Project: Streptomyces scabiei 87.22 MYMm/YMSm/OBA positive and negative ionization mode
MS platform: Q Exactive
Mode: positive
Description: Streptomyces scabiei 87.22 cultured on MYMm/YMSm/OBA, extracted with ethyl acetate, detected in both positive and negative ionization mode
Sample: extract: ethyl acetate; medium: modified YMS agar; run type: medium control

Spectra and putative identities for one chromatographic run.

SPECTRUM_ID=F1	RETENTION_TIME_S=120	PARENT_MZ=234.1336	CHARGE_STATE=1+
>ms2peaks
84.0450 : 3%
86.0970 : 31% C5H12N+
88.0399 : 3%
96.0449 : 5% C5H6NO+
98.0969 : 6% C6H12N+
99.0445 : 5% C5H7O2+
100.1124 : 3%
103.0394 : 3%
120.0659 : 3%
128.1071 : 23% C7H14NO+
132.1020 : 18% C6H14NO2+
136.0618 : 19%
144.1020 : 2%
152.1071 : 4% C9H14NO+ (loss of CH6O4)
158.1173 : 5% C8H16NO2+ (loss of C2H4O3)
170.1176 : 7% C9H16NO2+ (loss of CH2O2 + H2O)
174.1125 : 10% C8H16NO3+ (loss of C2H4O2)
188.1282 : 100% C9H18NO3+ (loss of CH2O2)
198.1128 : 6% C10H16NO3+ (loss of 2 H2O)
234.1335 : 21% precursor
Annotation: Ion C10H20NO5+, likely [M+H]+ of C10H19NO5; structure open.
Ranked candidates for C10H19NO5 [M+H]+: CC(C)CC(NCC(O)CC(=O)O)C(=O)O (in silico): 0.16; CC(C)CC(NCCC(O)C(=O)O)C(=O)O: 0.11; not listed: 0.73

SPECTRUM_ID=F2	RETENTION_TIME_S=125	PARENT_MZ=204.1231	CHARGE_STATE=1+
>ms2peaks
84.0450 : 6% C4H6NO+
84.9603 : 2%
86.0605 : 2%
86.0970 : 5% C5H12N+
87.0446 : 9% C4H7O2+
90.0554 : 5% C3H8NO2+
96.0449 : 3%
98.0605 : 6% C5H8NO+
102.0554 : 6% C4H8NO2+
116.0709 : 14% C5H10NO2+ (loss of C4H8O2)
126.0552 : 11% C6H8NO2+ (loss of C3H10O2)
128.1071 : 3%
138.0550 : 19% C7H8NO2+ (loss of C2H10O2)
140.1071 : 5% C8H14NO+ (loss of CH2O2 + H2O)
144.0656 : 100% C6H10NO3+ (loss of C3H8O)
150.0550 : 3%
158.1176 : 54% C8H16NO2+ (loss of CH2O2)
168.0655 : 5%
176.0918 : 5% C7H14NO4+ (loss of C2H4)
186.0762 : 4%
186.1125 : 2%
204.1229 : 5% precursor
Annotation: The ion is C9H18NO4+.

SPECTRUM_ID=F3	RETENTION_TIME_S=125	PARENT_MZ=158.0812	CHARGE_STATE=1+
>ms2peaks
70.0295 : 5% C3H4NO+ (loss of C4H8O2)
70.0659 : 4% C4H8N+ (loss of C3H4O3)
73.0291 : 17% C3H5O2+ (loss of C4H7NO)
74.0606 : 2%
84.0450 : 7% C4H6NO+ (loss of C3H6O2)
86.0606 : 100% C4H8NO+ (loss of C3H4O2)
86.0969 : 3%
88.0398 : 33% C3H6NO2+ (loss of C4H6O)
94.0657 : 4% C6H8N+ (loss of CH2O2 + H2O)
96.0449 : 4%
97.0081 : 6%
98.0243 : 2%
98.0605 : 8% C5H8NO+ (loss of C2H4O2)
99.0080 : 6% C4H3O3+ (loss of C3H9N)
102.0554 : 8% C4H8NO2+ (loss of C3H4O)
106.9923 : 3%
112.0396 : 31% C5H6NO2+ (loss of C2H6O)
112.0760 : 12% C6H10NO+ (loss of CH2O2)
112.1125 : 5%
116.0057 : 4%
116.0348 : 2%
116.0710 : 6% C5H10NO2+ (loss of C2H2O)
122.0603 : 10% C7H8NO+ (loss of 2 H2O)
125.0027 : 9%
130.0654 : 3%
140.0706 : 76% C7H10NO2+ (loss of H2O)
140.1069 : 3%
158.0812 : 68% precursor
Annotation: The ion is C7H12NO3+.

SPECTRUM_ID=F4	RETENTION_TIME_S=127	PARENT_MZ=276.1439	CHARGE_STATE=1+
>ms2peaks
84.0449 : 11% C4H6NO+
85.0288 : 12% C4H5O2+
86.0970 : 69% C5H12N+
87.0320 : 17%
88.0398 : 41% C3H6NO2+
96.0449 : 14% C5H6NO+
97.0288 : 23% C5H5O2+
98.0969 : 13% C6H12N+
112.0396 : 16% C5H6NO2+
126.0551 : 25% C6H8NO2+
127.0390 : 17% C6H7O3+
128.1069 : 10% C7H14NO+
132.1020 : 34% C6H14NO2+
138.0549 : 96% C7H8NO2+
143.0577 : 16%
143.1178 : 8%
144.0654 : 23% C6H10NO3+
144.1022 : 11% C7H14NO2+
161.0684 : 13%
164.1072 : 9% C10H14NO+
168.0656 : 14%
186.0759 : 10% C8H12NO4+ (loss of C4H10O2)
210.1125 : 9% C11H16NO3+ (loss of CH6O3)
212.1282 : 30% C11H18NO3+ (loss of CH2O2 + H2O)
230.1386 : 100% C11H20NO4+ (loss of CH2O2)
248.1487 : 14% C11H22NO5+ (loss of CO)
258.1334 : 85% C12H20NO5+ (loss of H2O)
276.1438 : 84% precursor
Annotation: The ion is C12H22NO6+.
Ranked candidates for C12H23NO7 [M+H-H2O]+: CC(C)CC(NC(C=O)C(O)C(O)C(O)CO)C(=O)O: 0.25; CC(C)CC(NCC(=O)C(O)C(O)C(O)CO)C(=O)O: 0.06; not listed: 0.69

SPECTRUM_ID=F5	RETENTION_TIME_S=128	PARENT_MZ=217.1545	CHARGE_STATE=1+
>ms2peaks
72.0814 : 43% C4H10N+
73.0290 : 6% C3H5O2+
74.0606 : 3%
86.0605 : 100% C4H8NO+
128.0707 : 11% C6H10NO2+ (loss of C4H11NO)
140.0705 : 8% C7H10NO2+ (loss of C3H11NO)
145.0971 : 4%
146.0810 : 2%
158.0811 : 51% C7H12NO3+ (loss of C3H9N)
199.1075 : 4%
217.1549 : 2% precursor
Annotation: Ion C10H21N2O3+, likely [M+H]+ of C10H20N2O3; structure open.

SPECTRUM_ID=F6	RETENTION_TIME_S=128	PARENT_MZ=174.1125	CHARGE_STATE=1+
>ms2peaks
70.0659 : 6% C4H8N+
72.0451 : 7% C3H6NO+
84.0449 : 8% C4H6NO+ (loss of C4H10O2)
84.0813 : 6% C5H10N+ (loss of C3H6O3)
85.0289 : 5% C4H5O2+ (loss of C4H11NO)
86.0606 : 5% C4H8NO+ (loss of C4H8O2)
86.0971 : 8% C5H12N+ (loss of C3H4O3)
88.0400 : 4% C3H6NO2+ (loss of C5H10O)
96.0449 : 8% C5H6NO+ (loss of C3H10O2)
98.0969 : 22% C6H12N+ (loss of C2H4O3)
100.1125 : 7% C6H14N+ (loss of C2H2O3)
102.0555 : 6% C4H8NO2+ (loss of C4H8O)
105.0208 : 5%
110.0603 : 4% C6H8NO+ (loss of C2H8O2)
112.1124 : 6% C7H14N+ (loss of CH2O3)
114.0550 : 9% C5H8NO2+ (loss of C3H8O)
128.0709 : 5% C6H10NO2+ (loss of C2H6O)
128.1071 : 79% C7H14NO+ (loss of CH2O2)
132.9582 : 8%
137.0418 : 5%
146.0600 : 10%
148.0289 : 5%
148.9773 : 9%
150.9690 : 13%
155.9739 : 4%
156.0657 : 8%
156.1021 : 13% C8H14NO2+ (loss of H2O)
174.1127 : 100% precursor
Annotation: Ion C8H16NO3+, likely [M+H]+ of C8H15NO3; structure open.

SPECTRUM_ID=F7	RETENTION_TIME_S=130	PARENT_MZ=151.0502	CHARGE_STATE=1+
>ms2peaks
79.0549 : 1%
80.0500 : 4% C5H6N+ (loss of C2HNO2)
81.0705 : 2%
91.0542 : 1%
94.0656 : 3%
95.0497 : 2% C6H7O+ (loss of CN2O)
95.0860 : 3%
96.0449 : 3% C5H6NO+ (loss of C2HNO)
105.0452 : 1%
105.0703 : 2%
106.0289 : 1%
107.0857 : 1%
108.0448 : 1%
108.0811 : 4%
109.0651 : 1%
109.0764 : 2%
109.1015 : 1%
120.0810 : 2%
123.0555 : 35% C6H7N2O+ (loss of CO)
123.0805 : 1%
124.0395 : 18% C6H6NO2+ (loss of HCN)
133.0397 : 33% C7H5N2O+ (loss of H2O)
133.0758 : 3%
133.1010 : 1%
134.0475 : 1%
138.9513 : 1%
148.9770 : 1%
151.0502 : 100% precursor
Annotation: Ion C7H7N2O2+, likely [M+H]+ of C7H6N2O2; structure open.

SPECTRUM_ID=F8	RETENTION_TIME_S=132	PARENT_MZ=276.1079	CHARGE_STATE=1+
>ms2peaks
81.0341 : 4%
84.0450 : 10% C4H6NO+
85.0290 : 2%
86.0970 : 11% C5H12N+
87.0320 : 3%
88.0399 : 7% C3H6NO2+
96.0448 : 12% C5H6NO+
97.0288 : 7% C5H5O2+
98.0605 : 8% C5H8NO+
99.0445 : 2%
109.0288 : 4%
112.0396 : 3%
126.0551 : 21% C6H8NO2+
127.0391 : 5% C6H7O3+
132.1019 : 7% C6H14NO2+
138.0550 : 100% C7H8NO2+
143.0577 : 2%
144.0655 : 22% C6H10NO3+
144.1021 : 2%
161.0682 : 2%
168.0655 : 15% C8H10NO3+
186.0762 : 10% C8H12NO4+ (loss of C3H6O3)
212.1281 : 5%
230.1386 : 18%
258.1334 : 14%
276.1081 : 3% precursor
Annotation: The ion is C11H18NO7+.
Ranked candidates: CC(O)=NC1C2OCC(O2)C(O)C1OC(C)C(=O)O as [M+H]+: 0.18; N-Acetylmuramic Acid, CC(=O)NC1C(O)OC(CO)C(O)C1OC(C)C(=O)O as [M+H-H2O]+: 0.16; not listed: 0.66

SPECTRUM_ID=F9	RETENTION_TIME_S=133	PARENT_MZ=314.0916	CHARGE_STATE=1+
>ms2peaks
97.0289 : 46% C5H5O2+
136.0618 : 100% C5H6N5+ protonated adenine
143.0160 : 4% C6H7O2S+
164.0567 : 8% C6H6N5O+
178.0724 : 4% C7H8N5O+
296.0812 : 4%
314.0913 : 12% precursor
Annotation: C11H15N5O4S, seen as [M+H]+. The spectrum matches 5'-Deoxy-5'-(methylsulfinyl)adenosine, O=S(C)CC1OC(n2cnc3c(N)ncnc32)C(O)C1O (MSI level 2).

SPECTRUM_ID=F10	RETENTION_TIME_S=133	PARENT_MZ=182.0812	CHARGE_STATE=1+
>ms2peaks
91.0547 : 19% C7H7+ (loss of C2H5NO3)
95.0496 : 8% C6H7O+ (loss of C3H5NO2)
119.0493 : 33% C8H7O+ (loss of CH5NO2)
123.0442 : 45% C7H7O2+ (loss of C2H5NO)
136.0757 : 100% C8H10NO+ (loss of CH2O2)
140.1019 : 3%
147.0440 : 18% C9H7O2+ (loss of H2O + NH3)
164.0705 : 3%
165.0546 : 35% C9H9O3+ (loss of NH3)
182.0803 : 6% precursor
Annotation: The ion is C9H12NO3+. Likely class: Carboxylic acids and derivatives.

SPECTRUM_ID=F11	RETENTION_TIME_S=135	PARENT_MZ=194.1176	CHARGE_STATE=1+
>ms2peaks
72.0814 : 5% C4H10N+
86.0608 : 2%
86.0971 : 3%
107.0495 : 13% C7H7O+ (loss of C4H9NO)
116.9663 : 3%
121.0650 : 8% C8H9O+ (loss of C3H7NO)
135.0442 : 86% C8H7O2+ (loss of C3H9N)
136.0616 : 2%
148.0756 : 10% C9H10NO+ (loss of C2H6O)
153.0402 : 3%
166.0859 : 3%
171.0130 : 2%
175.1190 : 2%
176.0700 : 4%
194.1176 : 100% precursor
Annotation: The ion is C11H16NO2+.
Ranked candidates: isoproterenol, CC(C)NCC(O)c1ccc(O)c(O)c1 as [M+H-H2O]+: 0.14; 2-phenyl-2-(propan-2-ylamino)acetic acid, CC(C)NC(C(=O)O)c1ccccc1 as [M+H]+: 0.06; (4-carboxyphenyl)methyl-trimethylazanium, C[N+](C)(C)Cc1ccc(C(=O)O)cc1 as [M]+: 0.05; 2-phenyl-2-(propylamino)acetic acid, CCCNC(C(=O)O)c1ccccc1 as [M+H]+: 0.04; not listed: 0.71

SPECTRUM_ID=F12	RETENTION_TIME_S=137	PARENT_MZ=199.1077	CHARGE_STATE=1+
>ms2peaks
70.0658 : 17% C4H8N+
72.0449 : 5% C3H6NO+
72.0814 : 26% C4H10N+
83.0859 : 8% C6H11+
84.9601 : 8%
86.0606 : 43% C4H8NO+
95.0493 : 5% C6H7O+
98.0603 : 8% C5H8NO+
110.0604 : 30% C6H8NO+ (loss of C3H7NO2)
122.0602 : 30% C7H8NO+ (loss of C2H7NO2)
125.0711 : 8% C6H9N2O+ (loss of C3H6O2)
127.0869 : 12% C6H11N2O+ (loss of C3H4O2)
128.0708 : 65% C6H10NO2+ (loss of C3H5NO)
139.0863 : 8% C7H11N2O+ (loss of C2H4O2)
140.0706 : 86% C7H10NO2+ (loss of C2H5NO)
150.9684 : 7%
153.0881 : 13%
153.1018 : 16% C8H13N2O+ (loss of CH2O2)
157.0609 : 26% C6H9N2O3+ (loss of C3H6)
157.0971 : 24% C7H13N2O2+ (loss of C2H2O)
157.1781 : 11%
158.0811 : 6% C7H12NO3+ (loss of C2H3N)
163.0865 : 13% C9H11N2O+ (loss of 2 H2O)
169.0972 : 25% C8H13N2O2+ (loss of CH2O)
171.1493 : 5%
180.9836 : 7%
181.0960 : 38%
199.1072 : 100% precursor
Annotation: The ion is C9H15N2O3+.

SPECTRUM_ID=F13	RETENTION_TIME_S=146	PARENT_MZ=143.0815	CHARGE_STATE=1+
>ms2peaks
71.0134 : 5% C3H3O2+ (loss of C3H8N2)
71.0498 : 30% C4H7O+ (loss of C2H4N2O)
74.0607 : 15% C3H8NO+ (loss of C3H3NO)
79.0547 : 2%
81.0341 : 12% C5H5O+ (loss of CH6N2O)
81.0705 : 7%
83.0134 : 20% C4H3O2+ (loss of C2H8N2)
83.0497 : 53% C5H7O+ (loss of CH4N2O)
84.0156 : 5%
84.0450 : 4% C4H6NO+ (loss of C2H5NO)
85.0290 : 23% C4H5O2+ (loss of C2H6N2)
85.0483 : 8%
86.0606 : 93% C4H8NO+ (loss of C2H3NO)
87.0446 : 2%
93.0206 : 3%
97.0289 : 14% C5H5O2+ (loss of CH6N2)
99.0445 : 100% C5H7O2+ (loss of CH4N2)
100.0761 : 11% C5H10NO+ (loss of HNCO)
101.0238 : 6%
109.0289 : 3%
109.0651 : 9%
115.0507 : 2%
116.0541 : 9%
117.0700 : 5%
121.9664 : 27%
122.0195 : 14%
127.0392 : 31%
128.0708 : 11%
Annotation: The ion is C6H11N2O2+.

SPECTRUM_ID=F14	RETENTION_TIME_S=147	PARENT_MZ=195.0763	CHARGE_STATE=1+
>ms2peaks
70.0658 : 15% C4H8N+
93.0704 : 3%
98.0605 : 2%
121.0766 : 2%
121.1014 : 3%
125.0711 : 100% C6H9N2O+ (loss of C3H2O2)
135.0443 : 5% C8H7O2+ (loss of CH4N2O)
135.1163 : 2%
136.0474 : 12%
139.0865 : 5% C7H11N2O+ (loss of C2O2)
149.1072 : 5%
149.1322 : 2%
153.0659 : 14% C7H9N2O2+ (loss of C2H2O)
171.0761 : 3%
177.1024 : 19%
177.1395 : 5%
195.0764 : 38% precursor
Annotation: The ion is C9H11N2O3+.
Ranked candidates for C9H12N2O4 [M+H-H2O]+: O=C(O)CC1NC(=O)C2CCCN2C1=O: 0.43; not listed: 0.57

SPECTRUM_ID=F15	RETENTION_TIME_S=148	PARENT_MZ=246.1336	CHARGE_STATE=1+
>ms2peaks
70.0659 : 24% C4H8N+
72.0815 : 11% C4H10N+
81.0341 : 10% C5H5O+
84.0451 : 7% C4H6NO+
84.0814 : 9% C5H10N+
86.0970 : 39% C5H12N+
87.0320 : 21%
88.0397 : 6% C3H6NO2+
98.0606 : 7% C5H8NO+
99.0444 : 11% C5H7O2+
108.0446 : 6% C6H6NO+
114.0550 : 5% C5H8NO2+
118.0864 : 7% C5H12NO2+
120.0811 : 11% C8H10N+
121.0843 : 10%
126.0553 : 10% C6H8NO2+
129.1023 : 7%
131.0579 : 27%
138.0552 : 6%
142.0866 : 11% C7H12NO2+
145.9667 : 5%
163.9762 : 6%
164.1073 : 7% C10H14NO+ (loss of CH6O4)
182.1175 : 28% C10H16NO2+ (loss of CH2O2 + H2O)
200.1281 : 100% C10H18NO3+ (loss of CH2O2)
218.1388 : 16% C10H20NO4+ (loss of CO)
228.1226 : 48% C11H18NO4+ (loss of H2O)
246.1330 : 62% precursor
Annotation: The ion is C11H20NO5+.

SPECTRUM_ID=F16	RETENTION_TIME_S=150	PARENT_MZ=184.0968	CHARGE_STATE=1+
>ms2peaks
70.0658 : 27% C4H8N+
71.0691 : 20%
80.0501 : 4%
84.0449 : 36% C4H6NO+
85.0289 : 7% C4H5O2+ (loss of C5H9NO)
85.0401 : 5%
96.0447 : 8% C5H6NO+ (loss of C4H8O2)
97.0288 : 4%
98.0605 : 25% C5H8NO+ (loss of C4H6O2)
101.0714 : 13%
114.0552 : 14% C5H8NO2+ (loss of C4H6O)
115.0505 : 57%
124.0395 : 5% C6H6NO2+ (loss of C3H8O)
126.0551 : 100% C6H8NO2+ (loss of C3H6O)
126.0911 : 4%
127.0392 : 3%
127.0503 : 5%
138.0550 : 18% C7H8NO2+ (loss of C2H6O)
138.0733 : 4%
140.0706 : 3%
140.0899 : 4%
144.0655 : 30% C6H10NO3+ (loss of C3H4)
144.0768 : 62%
144.1384 : 3%
150.0553 : 3%
158.1009 : 9%
168.0653 : 11% C8H10NO3+ (loss of CH4)
168.0867 : 4%
Annotation: The ion is C9H14NO3+.

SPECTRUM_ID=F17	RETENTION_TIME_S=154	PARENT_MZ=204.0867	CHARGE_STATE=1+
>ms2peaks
72.0451 : 3%
84.0450 : 3%
87.0446 : 10% C4H7O2+
90.0555 : 6% C3H8NO2+
98.0604 : 4% C5H8NO+
114.0553 : 6% C5H8NO2+ (loss of C3H6O3)
115.0586 : 8%
116.0709 : 13% C5H10NO2+ (loss of C3H4O3)
126.0551 : 10% C6H8NO2+ (loss of C2H6O3)
138.0550 : 6% C7H8NO2+ (loss of CH6O3)
144.0655 : 100% C6H10NO3+ (loss of C2H4O2)
150.0549 : 3%
158.1176 : 3%
168.0654 : 4%
176.0918 : 5% C7H14NO4+ (loss of CO)
186.0763 : 4%
204.0867 : 14% precursor
Annotation: The ion is C8H14NO5+.

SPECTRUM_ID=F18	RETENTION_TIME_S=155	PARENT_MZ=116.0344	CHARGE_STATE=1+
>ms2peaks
70.0294 : 28% C3H4NO+ (loss of CH2O2)
70.0658 : 19%
71.0134 : 12% C3H3O2+ (loss of CH3NO)
71.0498 : 2%
74.0607 : 2%
74.9382 : 6%
75.0267 : 3%
86.0041 : 2%
92.9486 : 5%
93.0371 : 12%
98.0241 : 20% C4H4NO2+ (loss of H2O)
99.0081 : 100% C4H3O3+ (loss of NH3)
116.0345 : 61% precursor
Annotation: Ion C4H6NO3+, likely [M+H]+ of C4H5NO3; structure open.
Ranked candidates for C4H5NO3 [M+H]+: Maleamic acid, NC(=O)C=CC(=O)O: 0.35; 1H-pyrrole-2,3,5-triol, Oc1cc(O)c(O)[nH]1: 0.04; 4-hydroxy-2-oxobut-3-enamide, NC(=O)C(=O)C=CO: 0.04; not listed: 0.57

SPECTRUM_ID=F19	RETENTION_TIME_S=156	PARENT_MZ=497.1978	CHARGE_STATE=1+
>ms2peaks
84.0450 : 18% C4H6NO+
96.0448 : 9%
98.0604 : 5% C5H8NO+
126.0551 : 44% C6H8NO2+
138.0550 : 100% C7H8NO2+
144.0656 : 16% C6H10NO3+
168.0655 : 24% C8H10NO3+
186.0761 : 23% C8H12NO4+
204.0867 : 46% C8H14NO5+ HexNAc oxonium
222.0973 : 3%
276.1079 : 6% C11H18NO7+ (*C1C(CO)OC(O)C(NC(C)=O)C1OC(C)C(=O)O)
Annotation: Neutral formula C19H32N2O13 ([M+H]+); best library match (NAG)(NAM)-None, SMILES CC(=O)NC1C(OC2C(CO)OC(O)C(NC(C)=O)C2OC(C)C(=O)O)OC(CO)C(O)C1O.

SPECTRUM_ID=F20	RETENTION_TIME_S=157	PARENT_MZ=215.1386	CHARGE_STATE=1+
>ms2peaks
70.0658 : 19% C4H8N+ pyrrolinium (proline/pyrrolidine immonium)
72.0814 : 52% C4H10N+ valine immonium
94.0292 : 8%
116.0709 : 100% C5H10NO2+ (*N1CCCC1C(=O)O)
137.0711 : 5%
140.0342 : 17%
197.0918 : 2%
215.1386 : 11% precursor
Annotation: Neutral formula C10H18N2O3 ([M+H]+); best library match Valylproline, SMILES CC(C)C(N)C(=O)N1CCCC1C(=O)O.

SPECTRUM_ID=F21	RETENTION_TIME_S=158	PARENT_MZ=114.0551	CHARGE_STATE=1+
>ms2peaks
72.0451 : 100% C3H6NO+ (loss of C2H2O)
72.9378 : 53%
73.0475 : 3%
86.0606 : 13% C4H8NO+ (loss of CO)
90.9482 : 34%
91.0579 : 9%
96.0448 : 3%
96.0812 : 3%
97.0289 : 3%
108.9586 : 16%
114.0553 : 48% precursor
Annotation: The ion is C5H8NO2+. Possibly formed in the source.

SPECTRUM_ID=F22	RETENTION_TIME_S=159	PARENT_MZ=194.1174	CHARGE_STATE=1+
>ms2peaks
107.0495 : 12% C7H7O+ (loss of C4H9NO)
121.0650 : 5% C8H9O+ (loss of C3H7NO)
135.0441 : 89% C8H7O2+ (loss of C3H9N)
148.0757 : 2%
176.0565 : 2%
176.0707 : 2%
194.1175 : 100% precursor
Annotation: The ion is C11H16NO2+.
